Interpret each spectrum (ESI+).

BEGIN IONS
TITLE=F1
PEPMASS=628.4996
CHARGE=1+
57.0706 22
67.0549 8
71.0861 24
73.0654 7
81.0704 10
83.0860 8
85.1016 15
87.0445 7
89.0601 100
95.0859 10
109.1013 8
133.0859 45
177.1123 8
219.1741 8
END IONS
Likely formula C32H66O10 ([M+NH4]+, ion C32H70NO10+). Observed at 3404 s.
Fragment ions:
- 219.1741: C15H23O+
- 177.1123: C8H17O4+
- 133.0859: C6H13O3+
- 109.1013: C8H13+
- 95.0859: C7H11+
- 89.0601: C4H9O2+
- 87.0445: C4H7O2+
- 85.1016: C6H13+
- 83.0860: C6H11+
- 81.0704: C6H9+
- 73.0654: C4H9O+
- 71.0861: C5H11+
- 67.0549: C5H7+
- 57.0706: C4H9+
Structure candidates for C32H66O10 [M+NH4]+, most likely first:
- CCCCCCCCCCCCCCOCCOCCOCCOCCOCCOCCOCCOCCOCCO (0.50)
- something else (0.50)

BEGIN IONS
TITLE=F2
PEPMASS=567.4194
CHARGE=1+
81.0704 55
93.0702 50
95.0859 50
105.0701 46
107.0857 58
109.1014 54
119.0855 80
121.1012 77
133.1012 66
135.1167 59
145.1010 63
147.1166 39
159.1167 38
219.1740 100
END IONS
Likely formula C40H54O2 ([M+H]+, ion C40H55O2+). Class: Prenol lipids. Observed at 3432 s.
Fragment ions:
- 219.1740: C15H23O+
- 159.1167: C12H15+
- 147.1166: C11H15+
- 145.1010: C11H13+
- 135.1167: C10H15+
- 133.1012: C10H13+
- 121.1012: C9H13+
- 119.0855: C9H11+
- 109.1014: C8H13+
- 107.0857: C8H11+
- 105.0701: C8H9+
- 95.0859: C7H11+
- 93.0702: C7H9+
- 81.0704: C6H9+

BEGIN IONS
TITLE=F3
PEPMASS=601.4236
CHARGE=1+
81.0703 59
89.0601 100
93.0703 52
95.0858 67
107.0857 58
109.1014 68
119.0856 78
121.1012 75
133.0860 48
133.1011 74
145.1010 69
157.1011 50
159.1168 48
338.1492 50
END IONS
The ion is C40H57O4+. Observed at 3430 s.
Fragment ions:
- 159.1168: C12H15+
- 157.1011: C12H13+
- 145.1010: C11H13+
- 133.1011: C10H13+
- 121.1012: C9H13+
- 119.0856: C9H11+
- 109.1014: C8H13+
- 107.0857: C8H11+
- 95.0858: C7H11+
- 93.0703: C7H9+
- 81.0703: C6H9+

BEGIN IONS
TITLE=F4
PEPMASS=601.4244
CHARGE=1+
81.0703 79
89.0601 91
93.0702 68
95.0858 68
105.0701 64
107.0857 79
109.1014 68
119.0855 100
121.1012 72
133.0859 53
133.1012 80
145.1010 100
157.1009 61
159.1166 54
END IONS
The ion is C40H57O4+. Observed at 3482 s.
Fragment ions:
- 159.1166: C12H15+
- 157.1009: C12H13+
- 145.1010: C11H13+
- 133.1012: C10H13+
- 121.1012: C9H13+
- 119.0855: C9H11+
- 109.1014: C8H13+
- 107.0857: C8H11+
- 105.0701: C8H9+
- 95.0858: C7H11+
- 93.0702: C7H9+
- 81.0703: C6H9+

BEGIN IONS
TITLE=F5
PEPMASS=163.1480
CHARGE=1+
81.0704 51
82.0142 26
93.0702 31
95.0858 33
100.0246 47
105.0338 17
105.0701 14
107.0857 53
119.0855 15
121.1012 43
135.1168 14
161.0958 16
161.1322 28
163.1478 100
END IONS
The ion is C12H19+. Observed at 3462 s.
Fragment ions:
- 163.1478: C12H19+ precursor
- 135.1168: C10H15+ (C2H4 lost)
- 121.1012: C9H13+ (C3H6 lost)
- 119.0855: C9H11+ (C3H8 lost)
- 107.0857: C8H11+ (C4H8 lost)
- 105.0701: C8H9+ (C4H10 lost)
- 95.0858: C7H11+ (C5H8 lost)
- 93.0702: C7H9+ (C5H10 lost)
- 81.0704: C6H9+ (C6H10 lost)

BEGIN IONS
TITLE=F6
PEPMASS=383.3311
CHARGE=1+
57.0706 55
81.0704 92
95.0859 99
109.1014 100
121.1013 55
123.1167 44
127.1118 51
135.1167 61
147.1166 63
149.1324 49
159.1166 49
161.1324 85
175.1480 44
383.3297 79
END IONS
The ion is C27H43O+. Observed at 3406 s.
Fragment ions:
- 383.3297: C27H43O+ precursor
- 175.1480: C13H19+
- 161.1324: C12H17+
- 159.1166: C12H15+
- 149.1324: C11H17+
- 147.1166: C11H15+
- 135.1167: C10H15+
- 127.1118: C8H15O+
- 123.1167: C9H15+
- 121.1013: C9H13+
- 109.1014: C8H13+
- 95.0859: C7H11+
- 81.0704: C6H9+
- 57.0706: C4H9+

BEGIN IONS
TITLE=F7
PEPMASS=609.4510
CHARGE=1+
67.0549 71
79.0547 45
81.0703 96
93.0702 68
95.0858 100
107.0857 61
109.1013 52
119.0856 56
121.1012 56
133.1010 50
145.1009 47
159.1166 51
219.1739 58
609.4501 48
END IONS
The ion is C39H61O5+. Observed at 3451 s.
Fragment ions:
- 609.4501: C39H61O5+ precursor
- 219.1739: C15H23O+
- 159.1166: C12H15+
- 145.1009: C11H13+
- 133.1010: C10H13+
- 121.1012: C9H13+
- 119.0856: C9H11+
- 109.1013: C8H13+
- 107.0857: C8H11+
- 95.0858: C7H11+
- 93.0702: C7H9+
- 81.0703: C6H9+
- 79.0547: C6H7+
- 67.0549: C5H7+

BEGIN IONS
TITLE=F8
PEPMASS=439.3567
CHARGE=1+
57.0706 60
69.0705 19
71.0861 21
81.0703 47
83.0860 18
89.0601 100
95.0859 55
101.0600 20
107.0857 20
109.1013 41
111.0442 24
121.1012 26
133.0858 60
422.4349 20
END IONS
The ion is C30H47O2+. Observed at 3481 s.
Fragment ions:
- 121.1012: C9H13+
- 111.0442: C6H7O2+
- 109.1013: C8H13+
- 107.0857: C8H11+
- 101.0600: C5H9O2+
- 95.0859: C7H11+
- 83.0860: C6H11+
- 81.0703: C6H9+
- 71.0861: C5H11+
- 69.0705: C5H9+
- 57.0706: C4H9+

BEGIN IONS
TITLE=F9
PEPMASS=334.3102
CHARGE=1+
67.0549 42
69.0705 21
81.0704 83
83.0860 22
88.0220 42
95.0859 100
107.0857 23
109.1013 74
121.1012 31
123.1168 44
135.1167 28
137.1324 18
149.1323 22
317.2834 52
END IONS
The ion is C22H40NO+. Observed at 3489 s.
Fragment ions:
- 317.2834: C22H37O+ (NH3 lost)
- 149.1323: C11H17+
- 137.1324: C10H17+
- 135.1167: C10H15+
- 123.1168: C9H15+
- 121.1012: C9H13+
- 109.1013: C8H13+
- 107.0857: C8H11+
- 95.0859: C7H11+
- 83.0860: C6H11+
- 81.0704: C6H9+
- 69.0705: C5H9+
- 67.0549: C5H7+

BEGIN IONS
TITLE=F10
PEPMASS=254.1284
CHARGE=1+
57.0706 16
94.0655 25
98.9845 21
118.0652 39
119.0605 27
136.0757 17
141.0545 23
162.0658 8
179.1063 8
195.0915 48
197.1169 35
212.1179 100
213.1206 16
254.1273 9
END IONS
Likely formula C15H15N3O ([M+H]+, ion C15H16N3O+). Observed at 3465 s.
Fragment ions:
- 254.1273: C15H16N3O+ precursor
- 212.1179: C13H14N3+ (C2H2O lost)
- 195.0915: C13H11N2+ (C2H5NO lost)
- 162.0658: C8H8N3O+ (C7H8 lost)
- 136.0757: C8H10NO+
- 119.0605: C7H7N2+
- 118.0652: C8H8N+
- 94.0655: C6H8N+
- 57.0706: C4H9+
Structure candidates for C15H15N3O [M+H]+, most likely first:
- N-(N,N'-diphenylcarbamimidoyl)acetamide, CC(=O)NC(=Nc1ccccc1)Nc1ccccc1 (0.14)
- CC(=O)N(C(N)=Nc1ccccc1)c1ccccc1 (in silico) (0.04)
- something else (0.82)

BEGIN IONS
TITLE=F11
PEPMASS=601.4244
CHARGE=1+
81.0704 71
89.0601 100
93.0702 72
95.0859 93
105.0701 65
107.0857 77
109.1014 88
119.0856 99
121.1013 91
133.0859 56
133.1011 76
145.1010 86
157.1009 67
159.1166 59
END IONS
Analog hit: Astaxanthin | CC(C=CC=C(C)C=CC1C(C)C(=O)C(=O)CC1(C)C)=CC=CC=C(C)C=CC=C(C)C=CC1C(C)C(=O)C(=O)CC1(C)C | [M+H]+ | delta +4.0313 | +H4. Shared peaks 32, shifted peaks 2. That gives C40H56O4 ([M+H]+). The formula is firmer than the structure. Observed at 3409 s.
Fragment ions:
- 159.1166: C12H15+
- 157.1009: C12H13+
- 145.1010: C11H13+
- 133.1011: C10H13+
- 121.1013: C9H13+
- 119.0856: C9H11+
- 109.1014: C8H13+
- 107.0857: C8H11+
- 105.0701: C8H9+
- 95.0859: C7H11+
- 93.0702: C7H9+
- 81.0704: C6H9+

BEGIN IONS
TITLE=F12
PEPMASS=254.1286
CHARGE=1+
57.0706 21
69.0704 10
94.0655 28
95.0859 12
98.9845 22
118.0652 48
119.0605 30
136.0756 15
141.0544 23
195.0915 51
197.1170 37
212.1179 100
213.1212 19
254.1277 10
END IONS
Likely formula C15H15N3O ([M+H]+, ion C15H16N3O+). Class: Benzene and substituted derivatives. Observed at 3488 s.
Fragment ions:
- 254.1277: C15H16N3O+ precursor
- 212.1179: C13H14N3+ (C2H2O lost)
- 195.0915: C13H11N2+ (C2H5NO lost)
- 136.0756: C8H10NO+
- 119.0605: C7H7N2+
- 118.0652: C8H8N+
- 95.0859: C7H11+
- 94.0655: C6H8N+
- 69.0704: C5H9+
- 57.0706: C4H9+
Structure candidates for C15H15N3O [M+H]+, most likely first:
- N-(N,N'-diphenylcarbamimidoyl)acetamide, CC(=O)NC(=Nc1ccccc1)Nc1ccccc1 (0.14)
- CC(=O)N(C(N)=Nc1ccccc1)c1ccccc1 (in silico) (0.04)
- something else (0.82)

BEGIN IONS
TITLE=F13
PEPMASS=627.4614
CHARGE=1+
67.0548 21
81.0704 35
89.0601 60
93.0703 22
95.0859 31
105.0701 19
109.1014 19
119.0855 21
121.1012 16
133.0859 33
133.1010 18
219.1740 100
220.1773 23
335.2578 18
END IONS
The ion is C39H63O6+. Another ion of the same compound would help confirm this. Observed at 3447 s.
Fragment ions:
- 335.2578: C21H35O3+
- 219.1740: C15H23O+
- 133.1010: C10H13+
- 121.1012: C9H13+
- 119.0855: C9H11+
- 109.1014: C8H13+
- 105.0701: C8H9+
- 95.0859: C7H11+
- 93.0703: C7H9+
- 81.0704: C6H9+
- 67.0548: C5H7+

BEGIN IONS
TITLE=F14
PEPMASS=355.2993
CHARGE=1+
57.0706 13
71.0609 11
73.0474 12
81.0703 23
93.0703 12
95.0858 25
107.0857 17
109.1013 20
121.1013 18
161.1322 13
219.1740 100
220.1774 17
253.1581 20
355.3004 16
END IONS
Ion formula probably C25H39O+. Observed at 3430 s.
Fragment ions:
- 355.3004: C25H39O+ precursor
- 219.1740: C15H23O+
- 161.1322: C12H17+
- 121.1013: C9H13+
- 109.1013: C8H13+
- 107.0857: C8H11+
- 95.0858: C7H11+
- 93.0703: C7H9+
- 81.0703: C6H9+
- 57.0706: C4H9+

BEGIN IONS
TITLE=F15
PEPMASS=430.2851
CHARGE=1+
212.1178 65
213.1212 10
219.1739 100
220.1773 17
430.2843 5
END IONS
Ion formula probably C28H36N3O+. Observed at 3410 s.
Fragment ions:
- 430.2843: C28H36N3O+ precursor
- 219.1739: C15H23O+
- 212.1178: C13H14N3+
Structure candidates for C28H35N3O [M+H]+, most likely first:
- CC(C)(C)c1cc(CNC(=Nc2ccccc2)Nc2ccccc2)cc(C(C)(C)C)c1O (in silico) (0.13)
- something else (0.87)

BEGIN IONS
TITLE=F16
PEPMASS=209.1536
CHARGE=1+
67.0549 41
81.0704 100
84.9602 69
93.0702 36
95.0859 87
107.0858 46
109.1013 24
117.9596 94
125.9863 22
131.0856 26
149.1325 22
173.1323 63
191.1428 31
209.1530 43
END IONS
The ion is C13H21O2+. Observed at 3458 s.
Fragment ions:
- 209.1530: C13H21O2+ precursor
- 191.1428: C13H19O+ (H2O lost)
- 173.1323: C13H17+ (2 H2O lost)
- 149.1325: C11H17+ (C2H4O2 lost)
- 131.0856: C10H11+ (C3H10O2 lost)
- 109.1013: C8H13+
- 107.0858: C8H11+
- 95.0859: C7H11+
- 93.0702: C7H9+
- 81.0704: C6H9+
- 67.0549: C5H7+

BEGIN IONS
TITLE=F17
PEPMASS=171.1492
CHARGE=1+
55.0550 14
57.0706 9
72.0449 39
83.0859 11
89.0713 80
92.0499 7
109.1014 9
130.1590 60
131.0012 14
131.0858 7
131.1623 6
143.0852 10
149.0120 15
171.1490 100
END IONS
Likely formula C9H18N2O ([M+H]+, ion C9H19N2O+). Observed at 3408 s.
Fragment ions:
- 171.1490: C9H19N2O+ precursor
- 109.1014: C8H13+ (CH6N2O lost)
- 92.0499: C6H6N+ (C3H13NO lost)
- 89.0713: C3H9N2O+ (C6H10 lost)
- 83.0859: C6H11+ (C3H8N2O lost)
- 72.0449: C3H6NO+ (C6H13N lost)
- 57.0706: C4H9+
- 55.0550: C4H7+

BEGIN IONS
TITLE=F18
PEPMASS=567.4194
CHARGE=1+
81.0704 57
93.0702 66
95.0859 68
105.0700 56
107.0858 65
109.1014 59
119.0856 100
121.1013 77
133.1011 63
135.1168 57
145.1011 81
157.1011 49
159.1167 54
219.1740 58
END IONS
Likely formula C40H54O2 ([M+H]+, ion C40H55O2+). Class: Prenol lipids. Observed at 3487 s.
Fragment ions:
- 219.1740: C15H23O+
- 159.1167: C12H15+
- 157.1011: C12H13+
- 145.1011: C11H13+
- 135.1168: C10H15+
- 133.1011: C10H13+
- 121.1013: C9H13+
- 119.0856: C9H11+
- 109.1014: C8H13+
- 107.0858: C8H11+
- 105.0700: C8H9+
- 95.0859: C7H11+
- 93.0702: C7H9+
- 81.0704: C6H9+

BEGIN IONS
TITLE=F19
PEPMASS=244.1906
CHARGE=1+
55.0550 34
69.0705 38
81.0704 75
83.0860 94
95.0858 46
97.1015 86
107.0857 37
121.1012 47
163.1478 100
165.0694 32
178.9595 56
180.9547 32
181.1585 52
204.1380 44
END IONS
The ion is C13H26NO3+. Observed at 3490 s.
Fragment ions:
- 181.1585: C12H21O+ (CH5NO2 lost)
- 163.1478: C12H19+ (CH7NO3 lost)
- 121.1012: C9H13+
- 107.0857: C8H11+
- 97.1015: C7H13+
- 95.0858: C7H11+
- 83.0860: C6H11+
- 81.0704: C6H9+
- 69.0705: C5H9+
- 55.0550: C4H7+

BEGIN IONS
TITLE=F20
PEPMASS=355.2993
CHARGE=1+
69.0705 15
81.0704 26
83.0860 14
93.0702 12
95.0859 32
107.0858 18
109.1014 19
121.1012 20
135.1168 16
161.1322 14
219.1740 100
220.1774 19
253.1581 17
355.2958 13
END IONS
Ion formula probably C25H39O+. Observed at 3408 s.
Fragment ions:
- 355.2958: C25H39O+ precursor
- 219.1740: C15H23O+
- 161.1322: C12H17+
- 135.1168: C10H15+
- 121.1012: C9H13+
- 109.1014: C8H13+
- 107.0858: C8H11+
- 95.0859: C7H11+
- 93.0702: C7H9+
- 83.0860: C6H11+
- 81.0704: C6H9+
- 69.0705: C5H9+

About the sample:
Organism or sample type: Nelumbo nucifera
MS platform: Q Exactive
Study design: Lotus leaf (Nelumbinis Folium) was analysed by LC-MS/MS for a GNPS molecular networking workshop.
Sample metadata: material: leaf; method: Q Exactive
Data set: Workshop molecular network
MassIVE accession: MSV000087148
